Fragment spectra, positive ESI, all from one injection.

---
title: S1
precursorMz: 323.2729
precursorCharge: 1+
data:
- [323.2737, 999, "C24H35+ (precursor)"]
- [281.2275, 31, "C21H29+"]
- [267.2111, 31, "C20H27+"]
- [253.1952, 20, "C19H25+"]
- [241.1954, 40, "C18H25+"]
- [229.1961, 45, "C17H25+"]
- [227.1793, 91, "C17H23+"]
- [215.1795, 59, "C16H23+"]
- [213.1637, 193, "C16H21+"]
- [201.1633, 31, "C15H21+"]
- [199.1484, 28, "C15H19+"]
- [189.1634, 36, "C14H21+"]
- [187.1480, 108, "C14H19+"]
- [185.1333, 22, "C14H17+"]
- [175.1483, 41, "C13H19+"]
- [173.1321, 39, "C13H17+"]
- [171.1173, 28, "C13H15+"]
- [163.1480, 21, "C12H19+"]
- [161.1328, 74, "C12H17+"]
- [159.1171, 59, "C12H15+"]
- [149.1326, 42, "C11H17+"]
- [147.1170, 50, "C11H15+"]
- [145.1011, 47, "C11H13+"]
- [135.1164, 74, "C10H15+"]
- [133.1012, 44, "C10H13+"]
- [131.0852, 25, "C10H11+"]
- [123.1172, 46, "C9H15+"]
- [121.1012, 27, "C9H13+"]
- [119.0856, 34, "C9H11+"]
- [109.1012, 58, "C8H13+"]
- [107.0853, 60, "C8H11+"]
- [105.0700, 48, "C8H9+"]
- [95.0854, 58, "C7H11+"]
- [93.0700, 34, "C7H9+"]
- [91.0542, 29, "C7H7+"]
- [81.0699, 55, "C6H9+"]
Assignment: Ion formula C24H35+; adduct and structure open. Eluted at 5.6 min.

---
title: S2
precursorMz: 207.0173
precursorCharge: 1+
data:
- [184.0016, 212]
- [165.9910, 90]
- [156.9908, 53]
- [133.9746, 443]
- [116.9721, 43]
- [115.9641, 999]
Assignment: Unknown. Eluted at 5.8 min.

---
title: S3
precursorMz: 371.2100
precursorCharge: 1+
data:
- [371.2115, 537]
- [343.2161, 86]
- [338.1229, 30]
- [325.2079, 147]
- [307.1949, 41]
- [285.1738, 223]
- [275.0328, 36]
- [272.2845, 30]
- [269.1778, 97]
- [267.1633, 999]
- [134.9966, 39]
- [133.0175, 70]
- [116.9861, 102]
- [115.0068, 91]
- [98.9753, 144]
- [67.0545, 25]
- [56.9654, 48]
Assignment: No annotation. Eluted at 5.2 min.

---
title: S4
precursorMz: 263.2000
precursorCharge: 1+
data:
- [263.2009, 999, "C17H27O2+ (precursor)"]
- [245.1900, 164, "C17H25O+"]
- [227.1796, 104, "C17H23+"]
- [207.1376, 105, "C13H19O2+"]
- [203.1792, 148, "C15H23+"]
- [193.1225, 94, "C12H17O2+"]
- [189.1275, 53, "C13H17O+"]
- [181.1226, 78, "C11H17O2+"]
- [175.1115, 55, "C12H15O+"]
- [171.1169, 57]
- [167.1071, 77, "C10H15O2+"]
- [163.1482, 80, "C12H19+"]
- [163.1127, 48, "C11H15O+"]
- [161.1327, 83, "C12H17+"]
- [153.0911, 55, "C9H13O2+"]
- [149.1325, 776, "C11H17+"]
- [149.0960, 104, "C10H13O+"]
- [147.1165, 148, "C11H15+"]
- [135.1169, 383, "C10H15+"]
- [135.0806, 61, "C9H11O+"]
- [133.1012, 97, "C10H13+"]
- [123.1169, 77, "C9H15+"]
- [123.0804, 43, "C8H11O+"]
- [121.1012, 340, "C9H13+"]
- [119.0855, 89, "C9H11+"]
- [109.1012, 249, "C8H13+"]
- [107.0855, 412, "C8H11+"]
- [101.0598, 52, "C5H9O2+"]
- [95.0855, 345, "C7H11+"]
- [93.0699, 308, "C7H9+"]
- [83.0856, 79, "C6H11+"]
- [81.0701, 296, "C6H9+"]
- [79.0544, 82, "C6H7+"]
- [69.0702, 97, "C5H9+"]
- [67.0546, 83, "C5H7+"]
- [55.0548, 75, "C4H7+"]
Assignment: Ion formula C17H27O2+; adduct and structure open. Eluted at 5.6 min.

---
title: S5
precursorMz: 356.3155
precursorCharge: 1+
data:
- [356.3167, 71, "C21H42NO3+ (precursor)"]
- [344.1217, 26]
- [338.3052, 999, "C21H40NO2+"]
- [296.2948, 972, "C19H38NO+"]
- [261.2586, 31]
- [229.2280, 21]
- [198.1856, 34]
- [149.1322, 41, "C11H17+"]
- [141.1273, 31]
- [135.1170, 30]
- [123.1168, 74, "C9H15+"]
- [121.1012, 38]
- [111.1165, 29]
- [109.1015, 38]
- [107.0857, 21]
- [99.0802, 28]
- [97.1011, 37]
- [95.0855, 70, "C7H11+"]
- [93.0699, 25]
- [83.0855, 24]
- [81.0700, 154, "C6H9+"]
- [72.0446, 29]
- [71.0858, 87, "C5H11+"]
- [67.0546, 56, "C5H7+"]
- [60.0448, 240, "C2H6NO+"]
- [57.0704, 80, "C4H9+"]
Assignment: Likely formula C21H41NO3 ([M+H]+, ion C21H42NO3+). Eluted at 5.5 min.

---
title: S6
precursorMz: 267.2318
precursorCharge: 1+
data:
- [267.2321, 681, "C17H31O2+ (precursor)"]
- [249.2210, 214, "C17H29O+"]
- [243.9222, 70]
- [238.9168, 173]
- [231.2112, 102, "C17H27+"]
- [220.9061, 659]
- [220.8846, 70]
- [210.9225, 75]
- [202.8951, 114]
- [192.9113, 56]
- [185.1539, 69, "C11H21O2+"]
- [175.1480, 76]
- [161.1327, 112]
- [149.1326, 404, "C11H17+"]
- [147.1166, 89]
- [135.1170, 437, "C10H15+"]
- [133.1013, 83, "C10H13+"]
- [123.1170, 229, "C9H15+"]
- [121.1012, 257, "C9H13+"]
- [119.0854, 83, "C9H11+"]
- [109.1012, 783, "C8H13+"]
- [107.0854, 203, "C8H11+"]
- [105.0698, 56, "C8H9+"]
- [97.1010, 140, "C7H13+"]
- [95.0856, 999, "C7H11+"]
- [93.0698, 243, "C7H9+"]
- [87.0441, 97, "C4H7O2+"]
- [85.0650, 110, "C5H9O+"]
- [83.0856, 267, "C6H11+"]
- [81.0700, 640, "C6H9+"]
- [79.0545, 131, "C6H7+"]
- [71.0495, 217, "C4H7O+"]
- [69.0703, 125, "C5H9+"]
- [67.0546, 363, "C5H7+"]
- [57.0340, 63, "C3H5O+"]
- [55.0548, 127, "C4H7+"]
Assignment: Ion formula C17H31O2+; adduct and structure open. Eluted at 5.2 min.

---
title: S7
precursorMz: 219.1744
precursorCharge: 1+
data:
- [219.1745, 999, "C15H23O+ (precursor)"]
- [203.1437, 44, "C14H19O+"]
- [201.1639, 51, "C15H21+"]
- [167.1090, 50]
- [163.1479, 40, "C12H19+"]
- [163.1124, 56, "C11H15O+"]
- [159.2057, 35]
- [154.9365, 37]
- [149.1320, 59, "C11H17+"]
- [140.1426, 37]
- [135.1171, 110, "C10H15+"]
- [121.1012, 142, "C9H13+"]
- [109.1013, 32, "C8H13+"]
- [107.0855, 72, "C8H11+"]
- [95.0857, 45, "C7H11+"]
- [93.0698, 67, "C7H9+"]
- [81.0702, 60, "C6H9+"]
- [75.9578, 30]
- [67.0547, 31, "C5H7+"]
- [61.9472, 26]
- [57.0703, 245, "C4H9+"]
Assignment: Likely formula C15H22O ([M+H]+, ion C15H23O+). Eluted at 5.5 min.
Candidates for C15H22O [M+H]+, with the chance of each: 3,5-Di-tert-butylbenzaldehyde, CC(C)(C)c1cc(C=O)cc(C(C)(C)C)c1 (0.16); not listed (0.84)

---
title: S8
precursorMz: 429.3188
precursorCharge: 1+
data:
- [429.3194, 999, "C22H46NaO6+ (precursor)"]
- [339.1309, 17]
- [337.2724, 21, "C19H38NaO3+"]
- [186.7833, 15]
- [149.0962, 110, "C10H13O+"]
- [115.0366, 339, "C3H8NaO3+"]
Assignment: Likely formula C22H46O6 ([M+Na]+, ion C22H46NaO6+). Eluted at 5.7 min.

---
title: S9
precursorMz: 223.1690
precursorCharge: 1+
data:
- [223.1689, 400, "C14H23O2+ (precursor)"]
- [205.1582, 444, "C14H21O+"]
- [187.1483, 496, "C14H19+"]
- [167.1074, 134, "C10H15O2+"]
- [163.1481, 498, "C12H19+"]
- [163.1115, 94, "C11H15O+"]
- [161.1331, 117, "C12H17+"]
- [159.1168, 60, "C12H15+"]
- [153.0909, 58, "C9H13O2+"]
- [149.0962, 118, "C10H13O+"]
- [145.1013, 158, "C11H13+"]
- [135.1173, 75, "C10H15+"]
- [135.0797, 64, "C9H11O+"]
- [121.1012, 186, "C9H13+"]
- [119.0958, 52]
- [109.1012, 999, "C8H13+"]
- [107.0855, 353, "C8H11+"]
- [105.0701, 56, "C8H9+"]
- [95.0856, 887, "C7H11+"]
- [93.0753, 51]
- [93.0698, 192, "C7H9+"]
- [81.0700, 324, "C6H9+"]
- [70.0586, 49]
- [69.0700, 114, "C5H9+"]
- [67.0547, 147, "C5H7+"]
- [56.9206, 44]
- [52.9501, 41]
Assignment: Ion formula C14H23O2+; adduct and structure open. Eluted at 5.7 min.

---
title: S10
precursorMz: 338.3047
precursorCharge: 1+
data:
- [338.3052, 114, "C21H40NO2+ (precursor)"]
- [296.2953, 999, "C19H38NO+"]
- [292.8360, 130]
- [278.2845, 215, "C19H36N+"]
- [261.2577, 94, "C19H33+"]
- [149.1319, 72, "C11H17+"]
- [135.1172, 102, "C10H15+"]
- [121.1014, 66, "C9H13+"]
- [95.0850, 58, "C7H11+"]
- [93.0700, 63, "C7H9+"]
- [81.0700, 94, "C6H9+"]
- [69.0702, 61, "C5H9+"]
- [56.9653, 92]
Assignment: Ion formula C21H40NO2+; adduct and structure open. Eluted at 5.6 min.

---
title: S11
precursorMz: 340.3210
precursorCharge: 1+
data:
- [340.3224, 93, "C21H42NO2+ (precursor)"]
- [322.3107, 723, "C21H40NO+"]
- [280.3002, 999, "C19H38N+"]
- [137.1328, 53, "C10H17+"]
- [123.1170, 98, "C9H15+"]
- [111.1170, 69, "C8H15+"]
- [109.1013, 221, "C8H13+"]
- [97.1013, 146, "C7H13+"]
- [95.0856, 424, "C7H11+"]
- [83.0858, 226, "C6H11+"]
- [81.0701, 240, "C6H9+"]
- [72.0447, 114, "C3H6NO+"]
- [69.0703, 193, "C5H9+"]
- [67.0545, 104, "C5H7+"]
- [60.0449, 219, "C2H6NO+"]
- [57.0705, 34]
- [56.9655, 27]
- [55.0547, 80, "C4H7+"]
Assignment: Likely formula C21H41NO2 ([M+H]+, ion C21H42NO2+). Eluted at 5.4 min.
Candidates for C21H41NO2 [M+H]+, with the chance of each: N-[(E,2S,3R)-3-hydroxynonadec-5-en-2-yl]acetamide, CCCCCCCCCCCCCC=CCC(O)C(C)NC(C)=O (0.18); not listed (0.82)

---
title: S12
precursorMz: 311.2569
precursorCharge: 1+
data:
- [311.2545, 221]
- [251.2381, 48, "C17H31O+"]
- [230.9484, 38]
- [163.1472, 47, "C12H19+"]
- [149.1322, 55, "C11H17+"]
- [137.1325, 69, "C10H17+"]
- [135.1167, 230, "C10H15+"]
- [134.9961, 36]
- [123.1169, 138, "C9H15+"]
- [121.1013, 312, "C9H13+"]
- [111.1170, 43, "C8H15+"]
- [109.1013, 401, "C8H13+"]
- [107.0855, 168, "C8H11+"]
- [97.1012, 160, "C7H13+"]
- [95.0855, 999, "C7H11+"]
- [93.0700, 200, "C7H9+"]
- [83.0855, 196, "C6H11+"]
- [81.0700, 875, "C6H9+"]
- [79.0544, 153, "C6H7+"]
- [71.0858, 52, "C5H11+"]
- [71.0496, 43, "C4H7O+"]
- [69.0701, 227, "C5H9+"]
- [69.0339, 32]
- [67.0546, 507, "C5H7+"]
- [57.0703, 36]
- [55.0548, 159, "C4H7+"]
Assignment: Ion formula C19H35O3+; adduct and structure open. Likely class: Fatty Acyls. Eluted at 5.6 min.

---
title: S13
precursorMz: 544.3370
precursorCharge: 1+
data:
- [544.3380, 78, "C26H52NNaO7P+ (precursor)"]
- [485.2645, 345, "C23H43NaO7P+"]
- [426.9130, 28]
- [339.2892, 54, "C21H39O3+"]
- [274.9190, 29]
- [146.9818, 113, "C2H5NaO4P+"]
- [144.9768, 27]
- [106.9187, 28]
- [104.1070, 999, "C5H14NO+"]
- [95.0862, 26, "C7H11+"]
- [86.0966, 162, "C5H12N+"]
- [50.0733, 21]
Assignment: LPC 18:1, C26H52NO7P, [M+Na]+ (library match). Class: lysophosphatidylcholine. Eluted at 5.4 min.

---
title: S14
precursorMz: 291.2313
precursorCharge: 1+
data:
- [291.2320, 759, "C19H31O2+ (precursor)"]
- [273.2222, 101, "C19H29O+"]
- [166.0873, 100]
- [149.1329, 215, "C11H17+"]
- [147.1170, 130, "C11H15+"]
- [135.1166, 405, "C10H15+"]
- [133.1009, 169, "C10H13+"]
- [131.0854, 81, "C10H11+"]
- [123.1166, 134, "C9H15+"]
- [121.1009, 438, "C9H13+"]
- [119.0860, 232, "C9H11+"]
- [109.1012, 456, "C8H13+"]
- [107.0857, 501, "C8H11+"]
- [105.0698, 169, "C8H9+"]
- [95.0856, 999, "C7H11+"]
- [93.0699, 789, "C7H9+"]
- [91.0544, 212, "C7H7+"]
- [87.1239, 72]
- [83.0856, 120, "C6H11+"]
- [81.0700, 940, "C6H9+"]
- [81.0339, 87, "C5H5O+"]
- [79.0545, 476, "C6H7+"]
- [69.0703, 198, "C5H9+"]
- [67.0546, 805, "C5H7+"]
- [62.0634, 65]
- [58.9076, 55]
- [55.0547, 112, "C4H7+"]
Assignment: Ion formula C19H31O2+; adduct and structure open. Eluted at 5.2 min.

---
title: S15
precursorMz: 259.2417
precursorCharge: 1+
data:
- [259.2423, 999, "C19H31+ (precursor)"]
- [235.8955, 92]
- [203.1799, 28, "C15H23+"]
- [189.1644, 58, "C14H21+"]
- [177.1640, 97, "C13H21+"]
- [175.1483, 156, "C13H19+"]
- [165.1628, 29]
- [163.1479, 85, "C12H19+"]
- [161.1328, 183, "C12H17+"]
- [149.1326, 44, "C11H17+"]
- [147.1169, 226, "C11H15+"]
- [138.8591, 23]
- [137.1320, 27, "C10H17+"]
- [135.1167, 114, "C10H15+"]
- [133.1010, 310, "C10H13+"]
- [123.1170, 55, "C9H15+"]
- [121.1011, 210, "C9H13+"]
- [119.0856, 193, "C9H11+"]
- [117.9590, 27]
- [109.1011, 85, "C8H13+"]
- [107.0854, 97, "C8H11+"]
- [105.0700, 157, "C8H9+"]
- [95.0855, 118, "C7H11+"]
- [93.0701, 124, "C7H9+"]
- [91.0542, 152, "C7H7+"]
- [85.1012, 25, "C6H13+"]
- [83.0858, 50, "C6H11+"]
- [81.0700, 140, "C6H9+"]
- [79.0543, 46, "C6H7+"]
- [69.0701, 52, "C5H9+"]
- [67.0545, 106, "C5H7+"]
- [57.0703, 67, "C4H9+"]
- [55.0548, 24, "C4H7+"]
- [50.9168, 18]
Assignment: Ion formula C19H31+; adduct and structure open. Eluted at 5.5 min.

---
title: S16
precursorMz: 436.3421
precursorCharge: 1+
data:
- [219.7540, 45]
- [160.0969, 529, "C7H14NO3+"]
- [158.0814, 999, "C7H12NO3+"]
- [132.1018, 55, "C6H14NO2+"]
- [114.0912, 225, "C6H12NO+"]
- [112.0758, 330, "C6H10NO+"]
- [103.9454, 43]
- [79.9598, 47]
Assignment: Ion formula probably C26H46NO4+. Eluted at 5.4 min.

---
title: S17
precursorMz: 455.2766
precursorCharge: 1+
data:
- [229.0476, 172, "C6H14O7P+"]
- [219.9203, 83]
- [207.8154, 72]
- [201.1633, 91, "C15H21+"]
- [173.0207, 86, "C3H10O6P+"]
- [162.9665, 80]
- [155.0103, 999, "C3H8O5P+"]
- [111.1166, 72, "C8H15+"]
- [98.9843, 342, "H4O4P+"]
- [90.9772, 83]
- [83.0856, 82, "C6H11+"]
- [69.0703, 98, "C5H9+"]
- [57.0339, 80, "C3H5O+"]
Assignment: Ion formula C21H44O8P+; adduct and structure open. Likely class: Glycerophospholipids. Eluted at 5.4 min.

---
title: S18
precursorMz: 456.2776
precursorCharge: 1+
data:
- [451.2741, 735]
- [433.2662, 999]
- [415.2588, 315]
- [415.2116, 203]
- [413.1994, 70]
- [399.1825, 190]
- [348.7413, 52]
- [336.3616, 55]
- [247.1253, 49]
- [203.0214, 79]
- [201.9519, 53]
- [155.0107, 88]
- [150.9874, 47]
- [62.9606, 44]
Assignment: No confident match or formula. Eluted at 5.7 min.

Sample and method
Species: Homo sapiens
Mass spectrometer: Q Exactive
This injection: clinical group: rheumatoid arthritis; material: feces; treatment: Rox diet; time: day 0 of diet
Data set: Pilot Data - Human Rheumatoid arthritis
